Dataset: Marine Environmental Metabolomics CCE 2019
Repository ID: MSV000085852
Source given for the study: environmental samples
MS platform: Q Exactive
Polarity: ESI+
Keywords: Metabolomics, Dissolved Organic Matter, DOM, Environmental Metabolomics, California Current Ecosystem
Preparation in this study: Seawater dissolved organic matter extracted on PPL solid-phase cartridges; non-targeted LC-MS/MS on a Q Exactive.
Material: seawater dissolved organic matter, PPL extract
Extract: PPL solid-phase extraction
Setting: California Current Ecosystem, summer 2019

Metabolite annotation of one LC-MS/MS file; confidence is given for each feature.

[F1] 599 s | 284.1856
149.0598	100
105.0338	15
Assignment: Ion C15H26NO4+, likely [M+NH4]+ of C15H22O4; structure open.
Candidates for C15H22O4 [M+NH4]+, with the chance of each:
2-(2-butoxyethoxy)ethyl benzoate, CCCCOCCOCCOC(=O)c1ccccc1: 0.47
other: 0.53
Annotated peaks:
105.0338 C7H5O+
149.0598 C9H9O2+

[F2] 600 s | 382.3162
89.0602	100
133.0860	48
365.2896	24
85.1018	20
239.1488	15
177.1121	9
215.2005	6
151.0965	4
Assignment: Ion C19H44NO6+, likely [M+NH4]+ of C19H40O6; structure open.
Candidates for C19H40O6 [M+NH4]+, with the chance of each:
3,6,9,12,15-Pentaoxatetracosan-1-ol, CCCCCCCCCOCCOCCOCCOCCOCCO: 0.30
CC(C)CCCCCCOCCOCCOCCOCCOCCO: 0.05
CCCCCC(C)CCOCCOCCOCCOCCOCCO: 0.03
other: 0.62
Annotated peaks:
85.1018 C6H13+
89.0602 C4H9O2+
133.0860 C6H13O3+
177.1121 C8H17O4+
239.1488 C10H23O6+

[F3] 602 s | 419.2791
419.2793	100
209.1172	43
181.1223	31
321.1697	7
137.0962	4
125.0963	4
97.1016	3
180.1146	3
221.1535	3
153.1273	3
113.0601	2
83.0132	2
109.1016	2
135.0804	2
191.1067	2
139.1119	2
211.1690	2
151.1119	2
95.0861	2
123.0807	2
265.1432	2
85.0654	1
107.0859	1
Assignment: Ion formula C25H39O5+; adduct and structure open.
Annotated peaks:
83.0132 C4H3O2+
95.0861 C7H11+
97.1016 C7H13+
109.1016 C8H13+
113.0601 C6H9O2+
123.0807 C8H11O+
125.0963 C8H13O+
135.0804 C9H11O+
137.0962 C9H13O+
139.1119 C9H15O+
151.1119 C10H15O+
153.1273 C10H17O+
181.1223 C11H17O2+
191.1067 C12H15O2+
209.1172 C12H17O3+
211.1690 C13H23O2+
221.1535 C14H21O2+
265.1432 C15H21O4+
321.1697 C18H25O5+ (C7H14 lost)
419.2793 precursor

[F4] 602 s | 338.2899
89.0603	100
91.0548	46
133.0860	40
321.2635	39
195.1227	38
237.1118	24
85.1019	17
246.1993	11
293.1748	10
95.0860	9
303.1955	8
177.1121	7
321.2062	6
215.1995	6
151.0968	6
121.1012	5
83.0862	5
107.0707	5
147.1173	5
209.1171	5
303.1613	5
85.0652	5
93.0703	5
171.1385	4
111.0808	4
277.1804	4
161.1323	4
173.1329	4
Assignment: Ion C17H40NO5+, likely [M+NH4]+ of C17H36O5; structure open.
Candidates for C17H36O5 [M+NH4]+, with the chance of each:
2-[2-[2-(2-nonoxyethoxy)ethoxy]ethoxy]ethanol, CCCCCCCCCOCCOCCOCCOCCO: 0.33
2-[2-[2-[2-(7-methyloctoxy)ethoxy]ethoxy]ethoxy]ethanol, CC(C)CCCCCCOCCOCCOCCOCCO: 0.06
other: 0.61
Annotated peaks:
83.0862 C6H11+
85.0652 C5H9O+
85.1019 C6H13+
91.0548 C7H7+
93.0703 C7H9+
95.0860 C7H11+
107.0707 C4H11O3+
111.0808 C7H11O+
121.1012 C9H13+
147.1173 C11H15+
151.0968 C6H15O4+
161.1323 C12H17+
171.1385 C10H19O2+
195.1227 C8H19O5+
321.2635 C17H37O5+ (NH3 lost)

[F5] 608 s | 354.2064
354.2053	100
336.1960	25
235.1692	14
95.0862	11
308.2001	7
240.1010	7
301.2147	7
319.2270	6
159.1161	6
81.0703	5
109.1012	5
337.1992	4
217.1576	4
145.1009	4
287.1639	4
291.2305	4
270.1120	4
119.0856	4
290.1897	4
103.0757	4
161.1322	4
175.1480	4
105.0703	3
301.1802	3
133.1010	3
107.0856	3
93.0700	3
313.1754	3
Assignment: Ion formula C22H28NO3+; adduct and structure open.
Annotated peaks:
81.0703 C6H9+
93.0700 C7H9+
95.0862 C7H11+
103.0757 C5H11O2+
105.0703 C8H9+
107.0856 C8H11+
109.1012 C8H13+
119.0856 C9H11+
133.1010 C10H13+
161.1322 C12H17+
175.1480 C13H19+
235.1692 C15H23O2+
301.1802 C19H25O3+ (C3H3N lost)
336.1960 C22H26NO2+ (H2O lost)
354.2053 precursor

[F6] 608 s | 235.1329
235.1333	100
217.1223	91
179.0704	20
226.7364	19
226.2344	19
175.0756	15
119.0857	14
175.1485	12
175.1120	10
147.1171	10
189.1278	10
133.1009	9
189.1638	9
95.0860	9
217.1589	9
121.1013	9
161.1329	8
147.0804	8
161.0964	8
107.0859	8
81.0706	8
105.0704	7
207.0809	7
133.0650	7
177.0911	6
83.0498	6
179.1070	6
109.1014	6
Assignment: Ion formula C14H19O3+; adduct and structure open.
Annotated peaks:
81.0706 C6H9+
83.0498 C5H7O+
95.0860 C7H11+
105.0704 C8H9+
107.0859 C8H11+
109.1014 C8H13+
119.0857 C9H11+
121.1013 C9H13+
133.0650 C9H9O+
133.1009 C10H13+
147.0804 C10H11O+ (C4H8O2 lost)
147.1171 C11H15+ (C3H4O3 lost)
161.0964 C11H13O+ (C3H6O2 lost)
161.1329 C12H17+ (C2H2O3 lost)
175.0756 C11H11O2+ (C3H8O lost)
175.1120 C12H15O+ (C2H4O2 lost)
177.0911 C11H13O2+ (C3H6O lost)
179.0704 C10H11O3+ (C4H8 lost)
179.1070 C11H15O2+ (C3H4O lost)
189.1278 C13H17O+ (CH2O2 lost)
217.1223 C14H17O2+ (H2O lost)
235.1333 precursor

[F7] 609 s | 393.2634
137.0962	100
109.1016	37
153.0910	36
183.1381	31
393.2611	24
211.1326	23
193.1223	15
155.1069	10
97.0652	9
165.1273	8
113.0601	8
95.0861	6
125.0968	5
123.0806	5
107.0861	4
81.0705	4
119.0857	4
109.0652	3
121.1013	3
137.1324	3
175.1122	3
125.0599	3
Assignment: Ion formula C23H37O5+; adduct and structure open.
Annotated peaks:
95.0861 C7H11+
97.0652 C6H9O+
109.1016 C8H13+
113.0601 C6H9O2+
123.0806 C8H11O+
125.0968 C8H13O+
137.0962 C9H13O+
153.0910 C9H13O2+
155.1069 C9H15O2+
165.1273 C11H17O+
183.1381 C11H19O2+
193.1223 C12H17O2+
211.1326 C12H19O3+
393.2611 precursor

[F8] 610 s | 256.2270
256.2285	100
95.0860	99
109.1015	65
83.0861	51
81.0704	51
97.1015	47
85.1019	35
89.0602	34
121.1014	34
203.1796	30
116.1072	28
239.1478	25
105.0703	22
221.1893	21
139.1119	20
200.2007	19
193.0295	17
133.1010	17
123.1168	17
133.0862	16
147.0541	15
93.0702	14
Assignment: Ion formula C15H30NO2+; adduct and structure open.
Annotated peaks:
81.0704 C6H9+
83.0861 C6H11+
85.1019 C6H13+
93.0702 C7H9+
95.0860 C7H11+
97.1015 C7H13+
105.0703 C8H9+
109.1015 C8H13+
121.1014 C9H13+
123.1168 C9H15+
133.1010 C10H13+
139.1119 C9H15O+
200.2007 C12H26NO+ (C3H4O lost)
203.1796 C15H23+ (2 H2O + NH3 lost)
256.2285 precursor

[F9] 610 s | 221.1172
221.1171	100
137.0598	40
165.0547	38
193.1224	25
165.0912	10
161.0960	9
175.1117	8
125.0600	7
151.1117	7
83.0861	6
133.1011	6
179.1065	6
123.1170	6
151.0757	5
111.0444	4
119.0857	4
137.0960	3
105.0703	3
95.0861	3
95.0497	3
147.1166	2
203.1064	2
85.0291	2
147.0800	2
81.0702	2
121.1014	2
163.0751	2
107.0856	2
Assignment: Ion formula C13H17O3+; adduct and structure open.
Annotated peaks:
81.0702 C6H9+
83.0861 C6H11+
85.0291 C4H5O2+
95.0497 C6H7O+
95.0861 C7H11+
105.0703 C8H9+
107.0856 C8H11+
111.0444 C6H7O2+
119.0857 C9H11+
121.1014 C9H13+
123.1170 C9H15+ (C4H2O3 lost)
125.0600 C7H9O2+ (C6H8O lost)
133.1011 C10H13+ (C3H4O3 lost)
137.0598 C8H9O2+ (C5H8O lost)
137.0960 C9H13O+ (C4H4O2 lost)
147.0800 C10H11O+ (C3H6O2 lost)
147.1166 C11H15+ (C2H2O3 lost)
151.0757 C9H11O2+ (C4H6O lost)
151.1117 C10H15O+ (C3H2O2 lost)
161.0960 C11H13O+ (C2H4O2 lost)
163.0751 C10H11O2+ (C3H6O lost)
165.0547 C9H9O3+ (C4H8 lost)
165.0912 C10H13O2+ (C3H4O lost)
175.1117 C12H15O+ (CH2O2 lost)
179.1065 C11H15O2+ (C2H2O lost)
193.1224 C12H17O2+ (CO lost)
203.1064 C13H15O2+ (H2O lost)
221.1171 precursor

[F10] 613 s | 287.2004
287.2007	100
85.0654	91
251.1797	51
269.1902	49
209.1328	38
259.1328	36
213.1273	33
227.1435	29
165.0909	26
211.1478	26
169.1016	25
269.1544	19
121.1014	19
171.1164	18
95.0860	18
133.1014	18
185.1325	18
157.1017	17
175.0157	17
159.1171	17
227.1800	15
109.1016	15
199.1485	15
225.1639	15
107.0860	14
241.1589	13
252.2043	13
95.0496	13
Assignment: Ion formula C19H27O2+; adduct and structure open.
Annotated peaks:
85.0654 C5H9O+
95.0496 C6H7O+
95.0860 C7H11+
107.0860 C8H11+
109.1016 C8H13+
121.1014 C9H13+
133.1014 C10H13+
157.1017 C12H13+
159.1171 C12H15+
165.0909 C10H13O2+
169.1016 C13H13+
171.1164 C13H15+
185.1325 C14H17+
199.1485 C15H19+ (C4H8O2 lost)
209.1328 C16H17+ (C3H10O2 lost)
211.1478 C16H19+ (C3H8O2 lost)
213.1273 C15H17O+ (C4H10O lost)
225.1639 C17H21+ (C2H6O2 lost)
227.1435 C16H19O+ (C3H8O lost)
227.1800 C17H23+ (C2H4O2 lost)
241.1589 C17H21O+ (C2H6O lost)
251.1797 C19H23+ (2 H2O lost)
269.1902 C19H25O+ (H2O lost)
287.2007 precursor

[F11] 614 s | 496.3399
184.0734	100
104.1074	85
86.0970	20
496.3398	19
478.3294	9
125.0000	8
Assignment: Lipid: LPC 16:0 (C24H50NO7P, [M+H]+).
Annotated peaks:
86.0970 C5H12N+
104.1074 C5H14NO+
125.0000 C2H6O4P+
184.0734 C5H15NO4P+
478.3294 C24H49NO6P+ (H2O lost)
496.3398 precursor

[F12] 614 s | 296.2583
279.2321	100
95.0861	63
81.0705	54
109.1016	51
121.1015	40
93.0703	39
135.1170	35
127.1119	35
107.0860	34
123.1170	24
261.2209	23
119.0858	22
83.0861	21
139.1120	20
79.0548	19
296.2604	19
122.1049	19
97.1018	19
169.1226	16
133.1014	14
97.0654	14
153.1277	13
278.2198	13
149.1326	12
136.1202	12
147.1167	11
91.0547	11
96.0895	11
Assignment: Ion formula C18H34NO2+; adduct and structure open.
Annotated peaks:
79.0548 C6H7+
81.0705 C6H9+
83.0861 C6H11+
91.0547 C7H7+
93.0703 C7H9+
95.0861 C7H11+
97.0654 C6H9O+
97.1018 C7H13+
107.0860 C8H11+
109.1016 C8H13+
119.0858 C9H11+
121.1015 C9H13+
123.1170 C9H15+
127.1119 C8H15O+
133.1014 C10H13+
135.1170 C10H15+
139.1120 C9H15O+
147.1167 C11H15+
149.1326 C11H17+
153.1277 C10H17O+
169.1226 C10H17O2+
279.2321 C18H31O2+ (NH3 lost)
296.2604 precursor

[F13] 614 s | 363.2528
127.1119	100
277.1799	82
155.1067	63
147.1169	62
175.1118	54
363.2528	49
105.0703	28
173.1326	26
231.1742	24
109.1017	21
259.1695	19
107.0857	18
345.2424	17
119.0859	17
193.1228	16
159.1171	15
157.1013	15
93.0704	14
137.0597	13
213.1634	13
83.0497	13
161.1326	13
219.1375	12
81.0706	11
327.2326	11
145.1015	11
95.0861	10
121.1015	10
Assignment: Ion formula C22H35O4+; adduct and structure open.
Annotated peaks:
81.0706 C6H9+
83.0497 C5H7O+
93.0704 C7H9+
95.0861 C7H11+
105.0703 C8H9+
107.0857 C8H11+
109.1017 C8H13+
119.0859 C9H11+
121.1015 C9H13+
127.1119 C8H15O+
137.0597 C8H9O2+
147.1169 C11H15+
155.1067 C9H15O2+
157.1013 C12H13+
159.1171 C12H15+
161.1326 C12H17+
173.1326 C13H17+
175.1118 C12H15O+
193.1228 C12H17O2+
213.1634 C16H21+
231.1742 C16H23O+
259.1695 C17H23O2+
277.1799 C17H25O3+ (C5H10O lost)
327.2326 C22H31O2+ (2 H2O lost)
345.2424 C22H33O3+ (H2O lost)
363.2528 precursor

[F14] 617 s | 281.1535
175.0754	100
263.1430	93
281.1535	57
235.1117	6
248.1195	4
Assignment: Ion C19H21O2+, likely [M+H]+ of C19H20O2; structure open.
Annotated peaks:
175.0754 C11H11O2+
235.1117 C17H15O+ (C2H6O lost)
263.1430 C19H19O+ (H2O lost)
281.1535 precursor

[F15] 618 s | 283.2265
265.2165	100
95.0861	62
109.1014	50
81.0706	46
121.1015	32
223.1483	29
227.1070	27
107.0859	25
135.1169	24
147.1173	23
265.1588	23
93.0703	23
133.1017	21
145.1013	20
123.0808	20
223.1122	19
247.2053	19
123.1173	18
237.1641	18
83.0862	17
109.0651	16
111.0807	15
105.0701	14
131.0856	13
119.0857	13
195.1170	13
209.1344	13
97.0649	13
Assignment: Ion formula C17H31O3+; adduct and structure open.
Annotated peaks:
81.0706 C6H9+
83.0862 C6H11+
93.0703 C7H9+
95.0861 C7H11+
97.0649 C6H9O+
105.0701 C8H9+
107.0859 C8H11+
109.0651 C7H9O+
109.1014 C8H13+
111.0807 C7H11O+
119.0857 C9H11+
121.1015 C9H13+
123.0808 C8H11O+
123.1173 C9H15+
131.0856 C10H11+
133.1017 C10H13+
135.1169 C10H15+
147.1173 C11H15+
265.2165 C17H29O2+ (H2O lost)

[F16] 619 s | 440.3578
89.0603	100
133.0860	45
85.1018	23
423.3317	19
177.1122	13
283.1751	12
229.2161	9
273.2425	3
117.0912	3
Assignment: Ion C22H50NO7+, likely [M+NH4]+ of C22H46O7; structure open.
Candidates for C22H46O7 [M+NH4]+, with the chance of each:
CCCCCCCCCCOCCOCCOCCOCCOCCOCCO: 0.45
CC(C)CCCCCCCOCCOCCOCCOCCOCCOCCO: 0.06
other: 0.49
Annotated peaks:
85.1018 C6H13+
89.0603 C4H9O2+
133.0860 C6H13O3+
177.1122 C8H17O4+
229.2161 C14H29O2+
283.1751 C12H27O7+
423.3317 C22H47O7+ (NH3 lost)

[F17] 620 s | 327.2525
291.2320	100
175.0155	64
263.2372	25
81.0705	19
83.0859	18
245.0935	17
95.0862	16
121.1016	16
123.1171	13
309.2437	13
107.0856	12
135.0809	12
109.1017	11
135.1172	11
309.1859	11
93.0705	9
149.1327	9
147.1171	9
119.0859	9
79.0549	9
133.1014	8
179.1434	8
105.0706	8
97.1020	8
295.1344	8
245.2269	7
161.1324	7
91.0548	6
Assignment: Ion formula C19H35O4+; adduct and structure open.
Annotated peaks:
79.0549 C6H7+
81.0705 C6H9+
83.0859 C6H11+
91.0548 C7H7+
93.0705 C7H9+
95.0862 C7H11+
97.1020 C7H13+
105.0706 C8H9+
107.0856 C8H11+
109.1017 C8H13+
119.0859 C9H11+
121.1016 C9H13+
123.1171 C9H15+
133.1014 C10H13+
135.0809 C9H11O+
135.1172 C10H15+
147.1171 C11H15+
149.1327 C11H17+
161.1324 C12H17+
179.1434 C12H19O+
245.2269 C18H29+ (CH6O4 lost)
263.2372 C18H31O+ (CH2O2 + H2O lost)
291.2320 C19H31O2+ (2 H2O lost)
309.2437 C19H33O3+ (H2O lost)

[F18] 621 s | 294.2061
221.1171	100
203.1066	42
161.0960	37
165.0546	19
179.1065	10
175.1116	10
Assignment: Ion formula C17H28NO3+; adduct and structure open.
Annotated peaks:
161.0960 C11H13O+
165.0546 C9H9O3+
175.1116 C12H15O+
179.1065 C11H15O2+
221.1171 C13H17O3+ (C4H11N lost)

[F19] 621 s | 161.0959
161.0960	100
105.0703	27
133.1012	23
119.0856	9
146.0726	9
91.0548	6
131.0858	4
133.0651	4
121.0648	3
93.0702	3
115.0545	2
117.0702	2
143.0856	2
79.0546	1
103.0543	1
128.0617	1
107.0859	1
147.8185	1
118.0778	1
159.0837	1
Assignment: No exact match. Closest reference: 4-Phenyl-3-buten-2-one, CC(=O)C=Cc1ccccc1 ([M+H]+ 147.0804), shifted by +14.0157 (+CH2). Ion C11H13O+, neutral C11H12O. Probably one more CH2 (methylated form or homolog); the site is not known. The formula is firmer than the structure. Possibly an in-source product of F18.
Annotated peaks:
79.0546 C6H7+ (C5H6O lost)
91.0548 C7H7+ (C4H6O lost)
93.0702 C7H9+ (C4H4O lost)
103.0543 C8H7+ (C3H6O lost)
105.0703 C8H9+ (C3H4O lost)
107.0859 C8H11+ (C3H2O lost)
115.0545 C9H7+ (C2H6O lost)
117.0702 C9H9+ (C2H4O lost)
119.0856 C9H11+ (C2H2O lost)
121.0648 C8H9O+ (C3H4 lost)
131.0858 C10H11+ (CH2O lost)
133.1012 C10H13+ (CO lost)
143.0856 C11H11+ (H2O lost)
146.0726 C10H10O+•
161.0960 precursor

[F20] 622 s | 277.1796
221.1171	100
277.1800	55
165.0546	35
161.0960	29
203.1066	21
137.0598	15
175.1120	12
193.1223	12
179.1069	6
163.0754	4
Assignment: Ion formula C17H25O3+; adduct and structure open.
Candidates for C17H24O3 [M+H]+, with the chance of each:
CC(C)(C)C1=CC(=CC(=O)CO)C=C(C(C)(C)C)C1=O: 0.10
other: 0.90
Annotated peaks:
137.0598 C8H9O2+
161.0960 C11H13O+
163.0754 C10H11O2+
165.0546 C9H9O3+
175.1120 C12H15O+
179.1069 C11H15O2+ (C6H10O lost)
193.1223 C12H17O2+ (C5H8O lost)
203.1066 C13H15O2+ (C4H10O lost)
221.1171 C13H17O3+ (C4H8 lost)
277.1800 precursor

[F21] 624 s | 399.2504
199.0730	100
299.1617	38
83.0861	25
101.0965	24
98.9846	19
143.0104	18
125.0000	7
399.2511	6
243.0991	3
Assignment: Level 2: Tri(butoxyethyl)phosphate | C18H39O7P | [M+H]+ | CCCCOCCOP(=O)(OCCOCCCC)OCCOCCCC.
Annotated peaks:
83.0861 C6H11+
98.9846 H4O4P+
101.0965 C6H13O+
125.0000 C2H6O4P+
143.0104 C2H8O5P+
199.0730 C6H16O5P+
243.0991 C8H20O6P+
299.1617 C12H28O6P+
399.2511 precursor

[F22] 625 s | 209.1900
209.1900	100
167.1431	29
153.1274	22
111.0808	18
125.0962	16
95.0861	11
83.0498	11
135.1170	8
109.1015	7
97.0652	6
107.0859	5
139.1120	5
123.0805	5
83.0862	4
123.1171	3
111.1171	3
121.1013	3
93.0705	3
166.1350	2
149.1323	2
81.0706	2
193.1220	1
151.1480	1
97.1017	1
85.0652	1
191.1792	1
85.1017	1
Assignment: Ion formula C14H25O+; adduct and structure open.
Annotated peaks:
81.0706 C6H9+
83.0498 C5H7O+
83.0862 C6H11+
85.0652 C5H9O+
93.0705 C7H9+
95.0861 C7H11+
97.0652 C6H9O+
97.1017 C7H13+
107.0859 C8H11+
109.1015 C8H13+
111.0808 C7H11O+ (C7H14 lost)
111.1171 C8H15+ (C6H10O lost)
121.1013 C9H13+ (C5H12O lost)
123.0805 C8H11O+ (C6H14 lost)
123.1171 C9H15+ (C5H10O lost)
125.0962 C8H13O+ (C6H12 lost)
135.1170 C10H15+ (C4H10O lost)
139.1120 C9H15O+ (C5H10 lost)
149.1323 C11H17+ (C3H8O lost)
151.1480 C11H19+ (C3H6O lost)
153.1274 C10H17O+ (C4H8 lost)
167.1431 C11H19O+ (C3H6 lost)
209.1900 precursor
